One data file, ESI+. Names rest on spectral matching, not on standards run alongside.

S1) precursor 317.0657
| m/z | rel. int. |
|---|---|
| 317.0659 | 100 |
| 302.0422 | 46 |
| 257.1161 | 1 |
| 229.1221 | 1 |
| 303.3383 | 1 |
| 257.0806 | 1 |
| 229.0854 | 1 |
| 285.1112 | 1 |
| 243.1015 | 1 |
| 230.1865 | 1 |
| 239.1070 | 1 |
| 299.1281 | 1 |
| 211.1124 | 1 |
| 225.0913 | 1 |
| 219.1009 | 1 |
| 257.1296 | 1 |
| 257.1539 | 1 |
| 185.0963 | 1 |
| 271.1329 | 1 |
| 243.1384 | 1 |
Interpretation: Ion formula C16H13O7+; adduct and structure open. Confidence 0.99. Eluted at 502 s.
Fragment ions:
  m/z 302.0422 C15H10O7+•
  m/z 317.0659 C16H13O7+ precursor

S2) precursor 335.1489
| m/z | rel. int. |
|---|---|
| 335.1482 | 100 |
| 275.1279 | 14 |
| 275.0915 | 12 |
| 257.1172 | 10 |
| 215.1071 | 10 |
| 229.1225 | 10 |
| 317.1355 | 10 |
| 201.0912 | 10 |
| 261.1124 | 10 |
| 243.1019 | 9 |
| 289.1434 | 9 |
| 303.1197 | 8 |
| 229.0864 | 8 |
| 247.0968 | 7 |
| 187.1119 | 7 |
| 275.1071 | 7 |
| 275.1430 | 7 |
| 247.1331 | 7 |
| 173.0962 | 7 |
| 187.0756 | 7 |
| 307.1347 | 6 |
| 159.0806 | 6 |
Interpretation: Ion formula C18H23O6+; adduct and structure open. Confidence 0.99. Eluted at 506 s.
Fragment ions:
  m/z 159.0806 C11H11O+
  m/z 173.0962 C12H13O+
  m/z 187.0756 C12H11O2+
  m/z 187.1119 C13H15O+
  m/z 201.0912 C13H13O2+
  m/z 215.1071 C14H15O2+
  m/z 229.0864 C14H13O3+
  m/z 229.1225 C15H17O2+
  m/z 243.1019 C15H15O3+ loss of C3H8O3
  m/z 247.0968 C14H15O4+ loss of C4H8O2
  m/z 247.1331 C15H19O3+ loss of C3H4O3
  m/z 257.1172 C16H17O3+ loss of C2H6O3
  m/z 261.1124 C15H17O4+ loss of C3H6O2
  m/z 275.0915 C15H15O5+ loss of C3H8O
  m/z 275.1279 C16H19O4+ loss of C2H4O2
  m/z 289.1434 C17H21O4+ loss of CH2O2
  m/z 335.1482 C18H23O6+ precursor

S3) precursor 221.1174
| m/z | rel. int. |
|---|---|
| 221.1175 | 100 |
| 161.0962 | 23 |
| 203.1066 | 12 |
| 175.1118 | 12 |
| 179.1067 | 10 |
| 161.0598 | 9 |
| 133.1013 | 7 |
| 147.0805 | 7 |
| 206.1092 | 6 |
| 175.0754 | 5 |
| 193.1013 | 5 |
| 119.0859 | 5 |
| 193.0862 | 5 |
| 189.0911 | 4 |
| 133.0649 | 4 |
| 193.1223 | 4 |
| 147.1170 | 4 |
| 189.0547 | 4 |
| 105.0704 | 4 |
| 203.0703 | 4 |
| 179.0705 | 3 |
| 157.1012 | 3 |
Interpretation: Ion formula C13H17O3+; adduct and structure open. Confidence 0.99. Eluted at 510 s.
Fragment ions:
  m/z 105.0704 C8H9+
  m/z 119.0859 C9H11+
  m/z 133.0649 C9H9O+ loss of C4H8O2
  m/z 133.1013 C10H13+ loss of C3H4O3
  m/z 147.0805 C10H11O+ loss of C3H6O2
  m/z 147.1170 C11H15+ loss of C2H2O3
  m/z 157.1012 C12H13+ loss of CH2O2 + H2O
  m/z 161.0598 C10H9O2+ loss of C3H8O
  m/z 161.0962 C11H13O+ loss of C2H4O2
  m/z 175.0754 C11H11O2+ loss of C2H6O
  m/z 175.1118 C12H15O+ loss of CH2O2
  m/z 179.0705 C10H11O3+ loss of C3H6
  m/z 179.1067 C11H15O2+ loss of C2H2O
  m/z 189.0911 C12H13O2+ loss of CH4O
  m/z 193.0862 C11H13O3+ loss of C2H4
  m/z 193.1223 C12H17O2+ loss of CO
  m/z 203.1066 C13H15O2+ loss of H2O
  m/z 221.1175 C13H17O3+ precursor

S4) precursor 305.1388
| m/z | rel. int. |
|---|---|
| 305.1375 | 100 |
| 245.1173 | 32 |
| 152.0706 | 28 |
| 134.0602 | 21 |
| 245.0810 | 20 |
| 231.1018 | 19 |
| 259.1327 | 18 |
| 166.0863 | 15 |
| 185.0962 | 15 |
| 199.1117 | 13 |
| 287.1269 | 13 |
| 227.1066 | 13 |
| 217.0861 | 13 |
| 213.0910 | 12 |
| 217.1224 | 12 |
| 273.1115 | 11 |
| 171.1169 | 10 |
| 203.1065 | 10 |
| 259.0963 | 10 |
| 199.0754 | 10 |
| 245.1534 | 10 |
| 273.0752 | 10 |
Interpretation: Ion formula C17H21O5+; adduct and structure open. Confidence 0.99. Eluted at 510 s.
Fragment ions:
  m/z 171.1169 C13H15+
  m/z 185.0962 C13H13O+
  m/z 199.0754 C13H11O2+
  m/z 199.1117 C14H15O+
  m/z 203.1065 C13H15O2+
  m/z 213.0910 C14H13O2+ loss of C3H8O3
  m/z 217.0861 C13H13O3+ loss of C4H8O2
  m/z 217.1224 C14H17O2+ loss of C3H4O3
  m/z 227.1066 C15H15O2+ loss of C2H6O3
  m/z 231.1018 C14H15O3+ loss of C3H6O2
  m/z 245.0810 C14H13O4+ loss of C3H8O
  m/z 245.1173 C15H17O3+ loss of C2H4O2
  m/z 259.0963 C15H15O4+ loss of C2H6O
  m/z 259.1327 C16H19O3+ loss of CH2O2
  m/z 305.1375 C17H21O5+ precursor

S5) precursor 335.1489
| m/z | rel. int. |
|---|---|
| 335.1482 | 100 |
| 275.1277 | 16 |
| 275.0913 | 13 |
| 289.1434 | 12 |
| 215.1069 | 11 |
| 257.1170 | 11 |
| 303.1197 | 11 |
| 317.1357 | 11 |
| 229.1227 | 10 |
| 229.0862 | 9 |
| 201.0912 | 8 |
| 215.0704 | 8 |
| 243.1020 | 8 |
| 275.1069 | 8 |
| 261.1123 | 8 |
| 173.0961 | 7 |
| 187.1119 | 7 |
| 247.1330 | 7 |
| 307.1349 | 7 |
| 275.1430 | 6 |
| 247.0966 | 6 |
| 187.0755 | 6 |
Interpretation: Ion formula C18H23O6+; adduct and structure open. Confidence 0.99. Eluted at 511 s.
Fragment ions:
  m/z 173.0961 C12H13O+
  m/z 187.0755 C12H11O2+
  m/z 187.1119 C13H15O+
  m/z 201.0912 C13H13O2+
  m/z 215.0704 C13H11O3+
  m/z 215.1069 C14H15O2+
  m/z 229.0862 C14H13O3+
  m/z 229.1227 C15H17O2+
  m/z 243.1020 C15H15O3+ loss of C3H8O3
  m/z 247.0966 C14H15O4+ loss of C4H8O2
  m/z 247.1330 C15H19O3+ loss of C3H4O3
  m/z 257.1170 C16H17O3+ loss of C2H6O3
  m/z 261.1123 C15H17O4+ loss of C3H6O2
  m/z 275.0913 C15H15O5+ loss of C3H8O
  m/z 275.1277 C16H19O4+ loss of C2H4O2
  m/z 289.1434 C17H21O4+ loss of CH2O2
  m/z 335.1482 C18H23O6+ precursor

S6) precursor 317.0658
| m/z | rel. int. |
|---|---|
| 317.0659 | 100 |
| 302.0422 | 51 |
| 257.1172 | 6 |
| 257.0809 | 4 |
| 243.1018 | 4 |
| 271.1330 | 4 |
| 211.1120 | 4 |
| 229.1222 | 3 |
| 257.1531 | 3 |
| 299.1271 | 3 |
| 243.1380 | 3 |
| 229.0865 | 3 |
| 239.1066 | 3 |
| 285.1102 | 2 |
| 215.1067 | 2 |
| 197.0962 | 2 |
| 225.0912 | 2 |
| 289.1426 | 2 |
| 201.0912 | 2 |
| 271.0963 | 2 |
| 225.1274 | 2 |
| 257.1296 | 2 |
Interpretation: Ion formula C16H13O7+; adduct and structure open. Confidence 0.99. Eluted at 514 s.
Fragment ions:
  m/z 201.0912 C13H13O2+
  m/z 229.0865 C14H13O3+ loss of C2O4
  m/z 302.0422 C15H10O7+•
  m/z 317.0659 C16H13O7+ precursor

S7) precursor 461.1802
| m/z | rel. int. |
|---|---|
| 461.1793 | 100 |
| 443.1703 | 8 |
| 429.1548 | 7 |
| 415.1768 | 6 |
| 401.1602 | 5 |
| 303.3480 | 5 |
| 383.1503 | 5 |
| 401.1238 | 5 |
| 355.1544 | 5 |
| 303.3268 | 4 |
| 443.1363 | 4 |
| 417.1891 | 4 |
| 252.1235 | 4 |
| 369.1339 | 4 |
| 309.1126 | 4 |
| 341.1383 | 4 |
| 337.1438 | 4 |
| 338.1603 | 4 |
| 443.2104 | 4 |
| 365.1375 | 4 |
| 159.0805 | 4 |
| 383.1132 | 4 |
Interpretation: Ion formula C24H29O9+; adduct and structure open. Confidence 0.94. Eluted at 516 s.
Fragment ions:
  m/z 159.0805 C11H11O+
  m/z 309.1126 C19H17O4+
  m/z 337.1438 C21H21O4+
  m/z 341.1383 C20H21O5+
  m/z 355.1544 C21H23O5+
  m/z 369.1339 C21H21O6+ loss of C3H8O3
  m/z 383.1132 C21H19O7+ loss of C3H10O2
  m/z 383.1503 C22H23O6+ loss of C2H6O3
  m/z 401.1238 C21H21O8+ loss of C3H8O
  m/z 401.1602 C22H25O7+ loss of C2H4O2
  m/z 415.1768 C23H27O7+ loss of CH2O2
  m/z 429.1548 C23H25O8+ loss of CH4O
  m/z 443.1703 C24H27O8+ loss of H2O
  m/z 461.1793 C24H29O9+ precursor

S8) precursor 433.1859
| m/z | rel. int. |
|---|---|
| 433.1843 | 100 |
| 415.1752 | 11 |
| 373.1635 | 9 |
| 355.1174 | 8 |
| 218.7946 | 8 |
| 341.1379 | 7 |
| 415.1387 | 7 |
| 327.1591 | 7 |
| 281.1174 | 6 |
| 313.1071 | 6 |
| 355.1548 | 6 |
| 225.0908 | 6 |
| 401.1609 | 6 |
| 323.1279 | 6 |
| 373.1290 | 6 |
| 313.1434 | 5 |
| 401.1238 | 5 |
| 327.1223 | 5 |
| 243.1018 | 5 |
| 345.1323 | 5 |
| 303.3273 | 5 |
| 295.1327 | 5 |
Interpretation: C23H29O8+; most likely C23H28O8 as [M+H]+. No structure assigned. Confidence 0.96. Eluted at 516 s.
Candidates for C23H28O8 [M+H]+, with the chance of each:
  0.43 Salvinorin A, COC(=O)C1CC(OC(C)=O)C(=O)C2C1(C)CCC1C(=O)OC(c3ccoc3)CC12C
  0.06 COC(=O)C1=CC(O)C(OC(C)=O)C2C1(C)CCC1C(=O)OC(c3ccoc3)CC12C
  0.04 CCC12CCC3C(=O)OC(c4ccoc4)CC3C1C(=O)C(OC(C)=O)CC2C(=O)OC
  0.03 COC(=O)C12OC1CCC1C3(CC(c4ccoc4)OC3=O)C(C)CC(OC(C)=O)C12C
  0.03 sethukarailide, C=C(C)C1CCC2(O)C(=O)OC(CC(C)=Cc3cc(C(=O)OC)c(o3)C1)C2OC(C)=O
  0.41 other
Fragment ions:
  m/z 225.0908 C15H13O2+
  m/z 243.1018 C15H15O3+
  m/z 281.1174 C18H17O3+
  m/z 295.1327 C19H19O3+
  m/z 313.1071 C18H17O5+
  m/z 313.1434 C19H21O4+
  m/z 323.1279 C20H19O4+
  m/z 327.1591 C20H23O4+
  m/z 355.1548 C21H23O5+ loss of C2H6O3
  m/z 373.1290 C20H21O7+ loss of C3H8O
  m/z 401.1609 C22H25O7+ loss of CH4O
  m/z 415.1752 C23H27O7+ loss of H2O
  m/z 433.1843 C23H29O8+ precursor

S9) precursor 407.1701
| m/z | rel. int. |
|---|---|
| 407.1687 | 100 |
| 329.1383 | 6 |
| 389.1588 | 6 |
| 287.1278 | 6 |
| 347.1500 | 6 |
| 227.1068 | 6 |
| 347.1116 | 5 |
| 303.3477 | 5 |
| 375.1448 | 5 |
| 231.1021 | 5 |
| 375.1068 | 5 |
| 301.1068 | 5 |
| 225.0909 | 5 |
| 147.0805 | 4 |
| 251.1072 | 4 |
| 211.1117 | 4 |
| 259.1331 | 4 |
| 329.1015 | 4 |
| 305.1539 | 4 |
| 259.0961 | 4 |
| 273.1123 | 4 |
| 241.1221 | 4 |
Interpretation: C21H27O8+; most likely C21H26O8 as [M+H]+. No structure assigned. Confidence 0.91. Eluted at 517 s.
Candidates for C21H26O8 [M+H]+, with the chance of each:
  0.30 Ailantinol A, COC(=O)C(C)C1CC(=O)OC2CC3C(C)=CC(=O)C(O)C3(C)C3C(=O)OCC213
  0.70 other
Fragment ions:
  m/z 147.0805 C10H11O+
  m/z 211.1117 C15H15O+
  m/z 225.0909 C15H13O2+
  m/z 227.1068 C15H15O2+
  m/z 231.1021 C14H15O3+
  m/z 241.1221 C16H17O2+
  m/z 259.1331 C16H19O3+
  m/z 273.1123 C16H17O4+
  m/z 287.1278 C17H19O4+
  m/z 329.1383 C19H21O5+ loss of C2H6O3
  m/z 347.1500 C19H23O6+ loss of C2H4O2
  m/z 375.1448 C20H23O7+ loss of CH4O
  m/z 407.1687 C21H27O8+ precursor

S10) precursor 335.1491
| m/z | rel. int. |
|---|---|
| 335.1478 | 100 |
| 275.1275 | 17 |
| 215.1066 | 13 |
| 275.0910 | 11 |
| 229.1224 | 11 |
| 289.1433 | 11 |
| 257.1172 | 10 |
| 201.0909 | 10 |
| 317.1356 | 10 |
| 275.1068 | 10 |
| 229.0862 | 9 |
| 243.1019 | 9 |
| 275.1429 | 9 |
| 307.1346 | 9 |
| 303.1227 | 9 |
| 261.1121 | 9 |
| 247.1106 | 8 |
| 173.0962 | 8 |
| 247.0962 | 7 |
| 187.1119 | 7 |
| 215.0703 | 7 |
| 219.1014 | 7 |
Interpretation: Ion formula C18H23O6+; adduct and structure open. Confidence 0.99. Eluted at 518 s.
Fragment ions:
  m/z 173.0962 C12H13O+
  m/z 187.1119 C13H15O+
  m/z 201.0909 C13H13O2+
  m/z 215.0703 C13H11O3+
  m/z 215.1066 C14H15O2+
  m/z 219.1014 C13H15O3+
  m/z 229.0862 C14H13O3+
  m/z 229.1224 C15H17O2+
  m/z 243.1019 C15H15O3+ loss of C3H8O3
  m/z 247.0962 C14H15O4+ loss of C4H8O2
  m/z 257.1172 C16H17O3+ loss of C2H6O3
  m/z 261.1121 C15H17O4+ loss of C3H6O2
  m/z 275.1275 C16H19O4+ loss of C2H4O2
  m/z 289.1433 C17H21O4+ loss of CH2O2
  m/z 303.1227 C17H19O5+ loss of CH4O
  m/z 335.1478 C18H23O6+ precursor

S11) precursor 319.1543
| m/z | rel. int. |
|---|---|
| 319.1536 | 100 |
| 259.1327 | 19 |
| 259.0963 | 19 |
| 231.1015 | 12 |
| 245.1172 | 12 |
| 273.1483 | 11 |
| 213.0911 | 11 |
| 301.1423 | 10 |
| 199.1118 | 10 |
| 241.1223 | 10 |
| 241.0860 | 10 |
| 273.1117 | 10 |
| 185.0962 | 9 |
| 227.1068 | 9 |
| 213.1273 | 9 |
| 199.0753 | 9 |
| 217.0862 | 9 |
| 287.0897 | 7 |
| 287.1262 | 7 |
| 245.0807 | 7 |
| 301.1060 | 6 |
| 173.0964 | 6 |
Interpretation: Ion formula C18H23O5+; adduct and structure open. Confidence 0.99. Eluted at 519 s.
Fragment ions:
  m/z 173.0964 C12H13O+
  m/z 185.0962 C13H13O+
  m/z 199.0753 C13H11O2+
  m/z 199.1118 C14H15O+
  m/z 213.0911 C14H13O2+
  m/z 213.1273 C15H17O+
  m/z 217.0862 C13H13O3+
  m/z 227.1068 C15H15O2+ loss of C3H8O3
  m/z 231.1015 C14H15O3+ loss of C4H8O2
  m/z 241.0860 C15H13O3+ loss of C3H10O2
  m/z 241.1223 C16H17O2+ loss of C2H6O3
  m/z 245.0807 C14H13O4+ loss of C4H10O
  m/z 245.1172 C15H17O3+ loss of C3H6O2
  m/z 259.0963 C15H15O4+ loss of C3H8O
  m/z 259.1327 C16H19O3+ loss of C2H4O2
  m/z 273.1483 C17H21O3+ loss of CH2O2
  m/z 319.1536 C18H23O5+ precursor

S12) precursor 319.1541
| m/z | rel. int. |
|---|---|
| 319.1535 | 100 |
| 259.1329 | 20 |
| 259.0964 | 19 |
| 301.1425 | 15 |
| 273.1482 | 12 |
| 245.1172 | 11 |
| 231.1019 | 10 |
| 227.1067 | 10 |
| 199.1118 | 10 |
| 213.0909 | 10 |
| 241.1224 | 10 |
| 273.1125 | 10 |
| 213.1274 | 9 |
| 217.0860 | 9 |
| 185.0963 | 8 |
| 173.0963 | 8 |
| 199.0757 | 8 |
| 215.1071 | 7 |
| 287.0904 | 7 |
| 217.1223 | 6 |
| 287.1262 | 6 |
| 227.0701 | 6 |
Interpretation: Ion formula C18H23O5+; adduct and structure open. Confidence 0.98. Eluted at 524 s.
Fragment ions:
  m/z 173.0963 C12H13O+
  m/z 185.0963 C13H13O+
  m/z 199.0757 C13H11O2+
  m/z 199.1118 C14H15O+
  m/z 213.0909 C14H13O2+
  m/z 213.1274 C15H17O+
  m/z 215.1071 C14H15O2+
  m/z 217.0860 C13H13O3+
  m/z 217.1223 C14H17O2+
  m/z 227.1067 C15H15O2+ loss of C3H8O3
  m/z 231.1019 C14H15O3+ loss of C4H8O2
  m/z 241.1224 C16H17O2+ loss of C2H6O3
  m/z 245.1172 C15H17O3+ loss of C3H6O2
  m/z 259.0964 C15H15O4+ loss of C3H8O
  m/z 259.1329 C16H19O3+ loss of C2H4O2
  m/z 273.1125 C16H17O4+ loss of C2H6O
  m/z 319.1535 C18H23O5+ precursor

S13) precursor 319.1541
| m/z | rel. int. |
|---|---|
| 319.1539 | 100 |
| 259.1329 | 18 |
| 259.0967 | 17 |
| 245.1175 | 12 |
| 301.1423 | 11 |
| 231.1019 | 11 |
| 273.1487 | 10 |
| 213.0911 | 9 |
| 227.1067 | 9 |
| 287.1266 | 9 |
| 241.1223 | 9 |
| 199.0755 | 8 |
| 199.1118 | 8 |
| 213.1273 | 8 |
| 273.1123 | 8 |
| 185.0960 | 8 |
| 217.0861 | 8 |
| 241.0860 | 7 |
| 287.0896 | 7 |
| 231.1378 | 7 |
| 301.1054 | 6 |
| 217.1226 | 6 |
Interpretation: Ion formula C18H23O5+; adduct and structure open. Confidence 0.99. Eluted at 530 s.
Fragment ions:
  m/z 185.0960 C13H13O+
  m/z 199.0755 C13H11O2+
  m/z 199.1118 C14H15O+
  m/z 213.0911 C14H13O2+
  m/z 213.1273 C15H17O+
  m/z 217.0861 C13H13O3+
  m/z 217.1226 C14H17O2+
  m/z 227.1067 C15H15O2+ loss of C3H8O3
  m/z 231.1019 C14H15O3+ loss of C4H8O2
  m/z 231.1378 C15H19O2+ loss of C3H4O3
  m/z 241.0860 C15H13O3+ loss of C3H10O2
  m/z 241.1223 C16H17O2+ loss of C2H6O3
  m/z 245.1175 C15H17O3+ loss of C3H6O2
  m/z 259.0967 C15H15O4+ loss of C3H8O
  m/z 259.1329 C16H19O3+ loss of C2H4O2
  m/z 273.1123 C16H17O4+ loss of C2H6O
  m/z 273.1487 C17H21O3+ loss of CH2O2
  m/z 319.1539 C18H23O5+ precursor

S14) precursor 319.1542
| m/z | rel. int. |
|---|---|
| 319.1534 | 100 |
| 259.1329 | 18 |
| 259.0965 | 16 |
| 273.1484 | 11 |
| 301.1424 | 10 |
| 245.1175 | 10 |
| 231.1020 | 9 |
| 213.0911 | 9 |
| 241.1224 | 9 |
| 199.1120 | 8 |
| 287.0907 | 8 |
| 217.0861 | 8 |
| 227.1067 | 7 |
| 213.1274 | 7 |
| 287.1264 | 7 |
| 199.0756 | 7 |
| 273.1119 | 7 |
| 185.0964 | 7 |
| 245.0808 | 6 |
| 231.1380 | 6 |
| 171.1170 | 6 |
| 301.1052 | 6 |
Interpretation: Ion formula C18H23O5+; adduct and structure open. Confidence 0.99. Eluted at 537 s.
Fragment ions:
  m/z 171.1170 C13H15+
  m/z 185.0964 C13H13O+
  m/z 199.0756 C13H11O2+
  m/z 199.1120 C14H15O+
  m/z 213.0911 C14H13O2+
  m/z 213.1274 C15H17O+
  m/z 217.0861 C13H13O3+
  m/z 227.1067 C15H15O2+ loss of C3H8O3
  m/z 231.1020 C14H15O3+ loss of C4H8O2
  m/z 231.1380 C15H19O2+ loss of C3H4O3
  m/z 241.1224 C16H17O2+ loss of C2H6O3
  m/z 245.0808 C14H13O4+ loss of C4H10O
  m/z 245.1175 C15H17O3+ loss of C3H6O2
  m/z 259.0965 C15H15O4+ loss of C3H8O
  m/z 259.1329 C16H19O3+ loss of C2H4O2
  m/z 273.1119 C16H17O4+ loss of C2H6O
  m/z 273.1484 C17H21O3+ loss of CH2O2
  m/z 319.1534 C18H23O5+ precursor

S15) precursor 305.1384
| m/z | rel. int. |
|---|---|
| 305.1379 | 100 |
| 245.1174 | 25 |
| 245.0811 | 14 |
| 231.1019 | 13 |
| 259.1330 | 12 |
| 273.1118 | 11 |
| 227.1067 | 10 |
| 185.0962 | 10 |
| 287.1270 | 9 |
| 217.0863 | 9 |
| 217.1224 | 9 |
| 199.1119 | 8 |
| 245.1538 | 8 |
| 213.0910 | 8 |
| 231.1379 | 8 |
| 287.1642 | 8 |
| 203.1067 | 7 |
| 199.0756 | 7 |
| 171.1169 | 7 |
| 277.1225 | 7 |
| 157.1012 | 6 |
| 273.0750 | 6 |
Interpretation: Ion formula C17H21O5+; adduct and structure open. Confidence 1.00. Eluted at 539 s.
Fragment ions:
  m/z 157.1012 C12H13+
  m/z 171.1169 C13H15+
  m/z 185.0962 C13H13O+
  m/z 199.0756 C13H11O2+
  m/z 199.1119 C14H15O+
  m/z 203.1067 C13H15O2+
  m/z 213.0910 C14H13O2+ loss of C3H8O3
  m/z 217.0863 C13H13O3+ loss of C4H8O2
  m/z 217.1224 C14H17O2+ loss of C3H4O3
  m/z 227.1067 C15H15O2+ loss of C2H6O3
  m/z 231.1019 C14H15O3+ loss of C3H6O2
  m/z 231.1379 C15H19O2+ loss of C2H2O3
  m/z 245.0811 C14H13O4+ loss of C3H8O
  m/z 245.1174 C15H17O3+ loss of C2H4O2
  m/z 259.1330 C16H19O3+ loss of CH2O2
  m/z 305.1379 C17H21O5+ precursor

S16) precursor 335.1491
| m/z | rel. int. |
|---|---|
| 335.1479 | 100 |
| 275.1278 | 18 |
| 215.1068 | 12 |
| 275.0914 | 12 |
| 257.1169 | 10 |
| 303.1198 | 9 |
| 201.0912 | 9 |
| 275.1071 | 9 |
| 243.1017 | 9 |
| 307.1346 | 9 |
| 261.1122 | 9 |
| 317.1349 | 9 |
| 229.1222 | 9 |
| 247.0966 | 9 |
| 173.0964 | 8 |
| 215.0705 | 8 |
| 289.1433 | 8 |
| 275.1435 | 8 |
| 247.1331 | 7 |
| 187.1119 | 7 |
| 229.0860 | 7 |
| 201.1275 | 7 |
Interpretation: Ion formula C18H23O6+; adduct and structure open. Confidence 0.99. Eluted at 540 s.
Fragment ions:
  m/z 173.0964 C12H13O+
  m/z 187.1119 C13H15O+
  m/z 201.0912 C13H13O2+
  m/z 201.1275 C14H17O+
  m/z 215.0705 C13H11O3+
  m/z 215.1068 C14H15O2+
  m/z 229.0860 C14H13O3+
  m/z 229.1222 C15H17O2+
  m/z 243.1017 C15H15O3+ loss of C3H8O3
  m/z 247.0966 C14H15O4+ loss of C4H8O2
  m/z 247.1331 C15H19O3+ loss of C3H4O3
  m/z 257.1169 C16H17O3+ loss of C2H6O3
  m/z 261.1122 C15H17O4+ loss of C3H6O2
  m/z 275.0914 C15H15O5+ loss of C3H8O
  m/z 275.1278 C16H19O4+ loss of C2H4O2
  m/z 289.1433 C17H21O4+ loss of CH2O2
  m/z 335.1479 C18H23O6+ precursor

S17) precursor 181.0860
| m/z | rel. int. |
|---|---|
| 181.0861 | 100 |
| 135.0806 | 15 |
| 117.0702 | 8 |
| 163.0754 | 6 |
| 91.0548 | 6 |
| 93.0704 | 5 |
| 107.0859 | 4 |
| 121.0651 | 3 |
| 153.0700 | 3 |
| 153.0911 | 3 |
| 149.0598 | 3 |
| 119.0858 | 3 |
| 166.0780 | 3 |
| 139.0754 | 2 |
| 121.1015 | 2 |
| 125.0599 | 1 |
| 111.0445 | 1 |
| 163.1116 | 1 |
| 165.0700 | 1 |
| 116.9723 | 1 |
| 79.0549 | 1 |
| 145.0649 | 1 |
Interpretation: Ion formula C10H13O3+; adduct and structure open. Confidence 1.00. Eluted at 542 s.
Fragment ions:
  m/z 79.0549 C6H7+
  m/z 91.0548 C7H7+ loss of C3H6O3
  m/z 93.0704 C7H9+ loss of C3H4O3
  m/z 107.0859 C8H11+ loss of C2H2O3
  m/z 111.0445 C6H7O2+ loss of C4H6O
  m/z 117.0702 C9H9+ loss of CH2O2 + H2O
  m/z 119.0858 C9H11+ loss of CH2O3
  m/z 121.0651 C8H9O+ loss of C2H4O2
  m/z 125.0599 C7H9O2+ loss of C3H4O
  m/z 135.0806 C9H11O+ loss of CH2O2
  m/z 139.0754 C8H11O2+ loss of C2H2O
  m/z 145.0649 C10H9O+ loss of 2 H2O
  m/z 149.0598 C9H9O2+ loss of CH4O
  m/z 153.0911 C9H13O2+ loss of CO
  m/z 163.0754 C10H11O2+ loss of H2O
  m/z 181.0861 C10H13O3+ precursor

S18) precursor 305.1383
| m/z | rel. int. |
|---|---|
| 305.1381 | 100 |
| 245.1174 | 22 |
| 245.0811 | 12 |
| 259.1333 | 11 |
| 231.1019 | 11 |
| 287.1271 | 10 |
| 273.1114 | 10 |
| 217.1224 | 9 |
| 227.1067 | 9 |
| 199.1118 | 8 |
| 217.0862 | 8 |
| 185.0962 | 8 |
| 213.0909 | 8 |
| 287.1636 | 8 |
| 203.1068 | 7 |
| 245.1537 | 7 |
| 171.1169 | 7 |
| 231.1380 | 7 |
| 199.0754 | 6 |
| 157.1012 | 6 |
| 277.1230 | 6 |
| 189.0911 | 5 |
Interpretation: Ion formula C17H21O5+; adduct and structure open. Confidence 1.00. Eluted at 549 s.
Fragment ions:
  m/z 157.1012 C12H13+
  m/z 171.1169 C13H15+
  m/z 185.0962 C13H13O+
  m/z 189.0911 C12H13O2+
  m/z 199.0754 C13H11O2+
  m/z 199.1118 C14H15O+
  m/z 203.1068 C13H15O2+
  m/z 213.0909 C14H13O2+ loss of C3H8O3
  m/z 217.0862 C13H13O3+ loss of C4H8O2
  m/z 217.1224 C14H17O2+ loss of C3H4O3
  m/z 227.1067 C15H15O2+ loss of C2H6O3
  m/z 231.1019 C14H15O3+ loss of C3H6O2
  m/z 231.1380 C15H19O2+ loss of C2H2O3
  m/z 245.0811 C14H13O4+ loss of C3H8O
  m/z 245.1174 C15H17O3+ loss of C2H4O2
  m/z 259.1333 C16H19O3+ loss of CH2O2
  m/z 305.1381 C17H21O5+ precursor

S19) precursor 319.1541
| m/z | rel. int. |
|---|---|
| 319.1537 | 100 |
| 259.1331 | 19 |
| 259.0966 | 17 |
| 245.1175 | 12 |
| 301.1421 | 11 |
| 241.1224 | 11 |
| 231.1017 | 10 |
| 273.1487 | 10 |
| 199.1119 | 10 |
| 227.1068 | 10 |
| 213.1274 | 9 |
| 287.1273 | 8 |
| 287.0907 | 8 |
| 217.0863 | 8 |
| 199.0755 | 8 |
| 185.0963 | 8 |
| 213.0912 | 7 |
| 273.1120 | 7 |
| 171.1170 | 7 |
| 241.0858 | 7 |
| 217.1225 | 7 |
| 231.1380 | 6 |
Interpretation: Ion formula C18H23O5+; adduct and structure open. Confidence 0.99. Eluted at 553 s.
Fragment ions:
  m/z 171.1170 C13H15+
  m/z 185.0963 C13H13O+
  m/z 199.0755 C13H11O2+
  m/z 199.1119 C14H15O+
  m/z 213.0912 C14H13O2+
  m/z 213.1274 C15H17O+
  m/z 217.0863 C13H13O3+
  m/z 217.1225 C14H17O2+
  m/z 227.1068 C15H15O2+ loss of C3H8O3
  m/z 231.1017 C14H15O3+ loss of C4H8O2
  m/z 231.1380 C15H19O2+ loss of C3H4O3
  m/z 241.0858 C15H13O3+ loss of C3H10O2
  m/z 241.1224 C16H17O2+ loss of C2H6O3
  m/z 245.1175 C15H17O3+ loss of C3H6O2
  m/z 259.0966 C15H15O4+ loss of C3H8O
  m/z 259.1331 C16H19O3+ loss of C2H4O2
  m/z 273.1120 C16H17O4+ loss of C2H6O
  m/z 273.1487 C17H21O3+ loss of CH2O2
  m/z 319.1537 C18H23O5+ precursor

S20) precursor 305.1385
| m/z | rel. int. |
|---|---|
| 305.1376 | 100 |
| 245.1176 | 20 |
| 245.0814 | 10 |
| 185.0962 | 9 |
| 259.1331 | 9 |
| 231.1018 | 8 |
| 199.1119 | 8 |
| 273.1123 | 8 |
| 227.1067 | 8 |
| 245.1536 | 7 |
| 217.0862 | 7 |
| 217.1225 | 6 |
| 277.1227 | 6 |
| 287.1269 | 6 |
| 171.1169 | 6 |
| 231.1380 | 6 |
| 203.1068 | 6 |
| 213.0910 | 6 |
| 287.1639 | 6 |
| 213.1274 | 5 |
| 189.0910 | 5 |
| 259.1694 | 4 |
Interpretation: Ion formula C17H21O5+; adduct and structure open. Confidence 1.00. Eluted at 554 s.
Fragment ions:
  m/z 171.1169 C13H15+
  m/z 185.0962 C13H13O+
  m/z 189.0910 C12H13O2+
  m/z 199.1119 C14H15O+
  m/z 203.1068 C13H15O2+
  m/z 213.0910 C14H13O2+ loss of C3H8O3
  m/z 213.1274 C15H17O+ loss of C2H4O4
  m/z 217.0862 C13H13O3+ loss of C4H8O2
  m/z 217.1225 C14H17O2+ loss of C3H4O3
  m/z 227.1067 C15H15O2+ loss of C2H6O3
  m/z 231.1018 C14H15O3+ loss of C3H6O2
  m/z 231.1380 C15H19O2+ loss of C2H2O3
  m/z 245.0814 C14H13O4+ loss of C3H8O
  m/z 245.1176 C15H17O3+ loss of C2H4O2
  m/z 259.1331 C16H19O3+ loss of CH2O2
  m/z 273.1123 C16H17O4+ loss of CH4O
  m/z 305.1376 C17H21O5+ precursor

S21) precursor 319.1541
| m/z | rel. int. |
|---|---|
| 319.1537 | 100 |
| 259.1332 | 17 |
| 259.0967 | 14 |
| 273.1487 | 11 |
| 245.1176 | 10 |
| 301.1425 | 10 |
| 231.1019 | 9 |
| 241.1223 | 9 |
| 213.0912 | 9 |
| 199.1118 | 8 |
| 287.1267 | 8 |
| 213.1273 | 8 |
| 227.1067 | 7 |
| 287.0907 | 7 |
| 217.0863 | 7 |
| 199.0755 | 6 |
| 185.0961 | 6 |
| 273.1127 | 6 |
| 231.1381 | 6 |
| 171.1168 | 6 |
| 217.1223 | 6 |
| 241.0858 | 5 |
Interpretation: Ion formula C18H23O5+; adduct and structure open. Confidence 0.99. Eluted at 563 s.
Fragment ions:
  m/z 171.1168 C13H15+
  m/z 185.0961 C13H13O+
  m/z 199.0755 C13H11O2+
  m/z 199.1118 C14H15O+
  m/z 213.0912 C14H13O2+
  m/z 213.1273 C15H17O+
  m/z 217.0863 C13H13O3+
  m/z 217.1223 C14H17O2+
  m/z 227.1067 C15H15O2+ loss of C3H8O3
  m/z 231.1019 C14H15O3+ loss of C4H8O2
  m/z 231.1381 C15H19O2+ loss of C3H4O3
  m/z 241.0858 C15H13O3+ loss of C3H10O2
  m/z 241.1223 C16H17O2+ loss of C2H6O3
  m/z 245.1176 C15H17O3+ loss of C3H6O2
  m/z 259.0967 C15H15O4+ loss of C3H8O
  m/z 259.1332 C16H19O3+ loss of C2H4O2
  m/z 273.1127 C16H17O4+ loss of C2H6O
  m/z 273.1487 C17H21O3+ loss of CH2O2
  m/z 319.1537 C18H23O5+ precursor

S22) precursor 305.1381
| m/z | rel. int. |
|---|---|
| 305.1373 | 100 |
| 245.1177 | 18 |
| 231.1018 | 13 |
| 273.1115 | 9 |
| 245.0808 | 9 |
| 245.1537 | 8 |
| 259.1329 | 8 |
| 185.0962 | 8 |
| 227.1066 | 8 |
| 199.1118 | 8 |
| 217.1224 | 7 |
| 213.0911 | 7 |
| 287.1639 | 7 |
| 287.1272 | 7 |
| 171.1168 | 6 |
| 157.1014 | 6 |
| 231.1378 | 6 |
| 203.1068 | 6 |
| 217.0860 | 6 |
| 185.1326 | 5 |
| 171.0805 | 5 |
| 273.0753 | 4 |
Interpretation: Ion formula C17H21O5+; adduct and structure open. Confidence 1.00. Eluted at 567 s.
Fragment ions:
  m/z 157.1014 C12H13+
  m/z 171.0805 C12H11O+
  m/z 171.1168 C13H15+
  m/z 185.0962 C13H13O+
  m/z 185.1326 C14H17+
  m/z 199.1118 C14H15O+
  m/z 203.1068 C13H15O2+
  m/z 213.0911 C14H13O2+ loss of C3H8O3
  m/z 217.0860 C13H13O3+ loss of C4H8O2
  m/z 217.1224 C14H17O2+ loss of C3H4O3
  m/z 227.1066 C15H15O2+ loss of C2H6O3
  m/z 231.1018 C14H15O3+ loss of C3H6O2
  m/z 231.1378 C15H19O2+ loss of C2H2O3
  m/z 245.0808 C14H13O4+ loss of C3H8O
  m/z 245.1177 C15H17O3+ loss of C2H4O2
  m/z 259.1329 C16H19O3+ loss of CH2O2
  m/z 305.1373 C17H21O5+ precursor

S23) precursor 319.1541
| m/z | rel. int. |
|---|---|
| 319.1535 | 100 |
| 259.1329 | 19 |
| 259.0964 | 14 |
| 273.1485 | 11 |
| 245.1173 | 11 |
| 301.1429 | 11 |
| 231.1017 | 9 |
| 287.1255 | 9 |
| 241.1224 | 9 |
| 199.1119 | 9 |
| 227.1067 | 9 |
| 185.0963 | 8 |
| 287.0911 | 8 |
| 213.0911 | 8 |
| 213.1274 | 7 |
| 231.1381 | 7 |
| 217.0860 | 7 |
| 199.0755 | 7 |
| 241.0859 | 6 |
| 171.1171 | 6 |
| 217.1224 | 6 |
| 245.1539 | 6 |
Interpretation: Ion formula C18H23O5+; adduct and structure open. Confidence 0.99. Eluted at 576 s.
Fragment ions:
  m/z 171.1171 C13H15+
  m/z 185.0963 C13H13O+
  m/z 199.0755 C13H11O2+
  m/z 199.1119 C14H15O+
  m/z 213.0911 C14H13O2+
  m/z 213.1274 C15H17O+
  m/z 217.0860 C13H13O3+
  m/z 217.1224 C14H17O2+
  m/z 227.1067 C15H15O2+ loss of C3H8O3
  m/z 231.1017 C14H15O3+ loss of C4H8O2
  m/z 231.1381 C15H19O2+ loss of C3H4O3
  m/z 241.0859 C15H13O3+ loss of C3H10O2
  m/z 241.1224 C16H17O2+ loss of C2H6O3
  m/z 245.1173 C15H17O3+ loss of C3H6O2
  m/z 245.1539 C16H21O2+ loss of C2H2O3
  m/z 259.0964 C15H15O4+ loss of C3H8O
  m/z 259.1329 C16H19O3+ loss of C2H4O2
  m/z 273.1485 C17H21O3+ loss of CH2O2
  m/z 319.1535 C18H23O5+ precursor

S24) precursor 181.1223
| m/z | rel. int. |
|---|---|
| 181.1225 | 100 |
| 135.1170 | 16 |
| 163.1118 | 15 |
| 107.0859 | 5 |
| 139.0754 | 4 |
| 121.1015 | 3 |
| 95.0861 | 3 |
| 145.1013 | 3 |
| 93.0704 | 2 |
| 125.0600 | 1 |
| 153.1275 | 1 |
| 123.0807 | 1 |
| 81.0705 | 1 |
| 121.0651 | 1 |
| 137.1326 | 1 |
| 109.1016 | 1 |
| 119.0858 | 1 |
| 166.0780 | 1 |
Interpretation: C11H16O2, seen as [M+H]+. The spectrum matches Dihydroactinidiolide, CC1(C)CCCC2(C)OC(=O)C=C12 (MSI level 2). (Organoheterocyclic compounds / Benzofurans). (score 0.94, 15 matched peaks). Eluted at 578 s.
Fragment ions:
  m/z 81.0705 C6H9+
  m/z 93.0704 C7H9+ loss of C4H8O2
  m/z 95.0861 C7H11+ loss of C4H6O2
  m/z 107.0859 C8H11+ loss of C3H6O2
  m/z 109.1016 C8H13+ loss of C3H4O2
  m/z 119.0858 C9H11+ loss of C2H6O2
  m/z 121.1015 C9H13+ loss of C2H4O2
  m/z 123.0807 C8H11O+ loss of C3H6O
  m/z 125.0600 C7H9O2+ loss of C4H8
  m/z 135.1170 C10H15+ loss of CH2O2
  m/z 137.1326 C10H17+ loss of CO2
  m/z 139.0754 C8H11O2+ loss of C3H6
  m/z 145.1013 C11H13+ loss of 2 H2O
  m/z 153.1275 C10H17O+ loss of CO
  m/z 163.1118 C11H15O+ loss of H2O
  m/z 181.1225 C11H17O2+ precursor

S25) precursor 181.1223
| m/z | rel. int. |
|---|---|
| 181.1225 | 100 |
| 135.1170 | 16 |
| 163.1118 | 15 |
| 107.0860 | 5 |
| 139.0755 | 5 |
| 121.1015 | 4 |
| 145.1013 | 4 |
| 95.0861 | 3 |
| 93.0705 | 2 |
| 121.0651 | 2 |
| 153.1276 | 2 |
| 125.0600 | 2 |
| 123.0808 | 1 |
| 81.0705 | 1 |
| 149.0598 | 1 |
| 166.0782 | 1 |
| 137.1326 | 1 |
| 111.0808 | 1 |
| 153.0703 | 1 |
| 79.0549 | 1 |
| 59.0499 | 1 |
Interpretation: Dihydroactinidiolide, C11H16O2, [M+H]+, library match (level 2). SMILES CC1(C)CCCC2(C)OC(=O)C=C12. Belongs to Organoheterocyclic compounds / Benzofurans. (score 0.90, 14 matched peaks). Eluted at 584 s.
Fragment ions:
  m/z 59.0499 C3H7O+
  m/z 81.0705 C6H9+
  m/z 93.0705 C7H9+ loss of C4H8O2
  m/z 95.0861 C7H11+ loss of C4H6O2
  m/z 107.0860 C8H11+ loss of C3H6O2
  m/z 121.1015 C9H13+ loss of C2H4O2
  m/z 123.0808 C8H11O+ loss of C3H6O
  m/z 125.0600 C7H9O2+ loss of C4H8
  m/z 135.1170 C10H15+ loss of CH2O2
  m/z 137.1326 C10H17+ loss of CO2
  m/z 139.0755 C8H11O2+ loss of C3H6
  m/z 145.1013 C11H13+ loss of 2 H2O
  m/z 153.1276 C10H17O+ loss of CO
  m/z 163.1118 C11H15O+ loss of H2O
  m/z 181.1225 C11H17O2+ precursor

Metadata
Listed for the study as a whole: Synechococcus, environmental samples
MS platform: Orbitrap QExactive HF
Preparation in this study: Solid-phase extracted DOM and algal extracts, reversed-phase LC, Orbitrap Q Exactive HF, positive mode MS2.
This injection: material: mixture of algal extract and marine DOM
Project: DOM Interlab-LCMS 2021 - lab15
